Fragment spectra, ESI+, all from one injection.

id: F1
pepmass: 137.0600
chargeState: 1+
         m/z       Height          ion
     55.9348          117
     67.0546           81 C5H7+ loss of C3H2O2
     72.9374           92
     91.0542          663 C7H7+ loss of CH2O2
     92.0576           68
     95.0490          105 C6H7O+ loss of C2H2O
    109.0650          113 C7H9O+ loss of CO
    110.0602           73
    113.9639          143
    114.9712          142
    119.0493          439 C8H7O+ loss of H2O
    120.0445           82
    128.9508          264
    137.0600          999  precursor
Annotation: C8H9O2+; most likely C8H8O2 as [M+H]+. No structure assigned. Retention time: 1.5 min.
Structure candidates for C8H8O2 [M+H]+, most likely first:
Phenylacetic acid, O=C(O)Cc1ccccc1 (0.32)
2'-Hydroxyacetophenone, CC(=O)c1ccccc1O (0.05)
3,4-Dihydroxystyrene, C=Cc1ccc(O)c(O)c1 (0.04)
none of these (0.59)

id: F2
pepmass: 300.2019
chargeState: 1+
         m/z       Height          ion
     86.0965           69
     89.0597          999 C4H9O2+ from *CCOCCO
     90.0631           56
    129.0659           46
    133.0861          472 C6H13O3+ from *CCOCCOCCO
    177.1124           85
    197.1288           89
    283.1750          233 C12H27O7+ loss of NH3
Annotation: [M+NH4]+ of C12H26O7: Hexaethylene glycol, OCCOCCOCCOCCOCCOCCO. Class: Organooxygen compounds. Retention time: 1.9 min.
Structure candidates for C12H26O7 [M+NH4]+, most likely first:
Hexaethylene glycol, OCCOCCOCCOCCOCCOCCO (0.91)
none of these (0.09)

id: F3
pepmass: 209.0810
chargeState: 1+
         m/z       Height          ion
     59.0495          131     C3H7O+
     87.0442          104    C4H7O2+
     96.0443          165
    103.0753          138
    107.0492           96     C7H7O+
    123.0442          179 C7H7O2+ loss of C4H6O2
    136.0760          466
    149.0598          999 C9H9O2+ loss of C2H4O2
    151.0753          110 C9H11O2+ loss of C2H2O2
    163.0753          241 C10H11O2+ loss of CH2O2
    164.0703          101
    180.0519          136
    191.0705          121 C11H11O3+ loss of H2O
    193.0975          153
Annotation: The ion is C11H13O4+. Retention time: 1.5 min.

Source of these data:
Organism or sample type: Homo sapiens
MS platform: Q Exactive
Material: stool
Method: positive mode, Q Exactive
Clinical group: schizophrenia
Data set: Schizophrenia and aging study
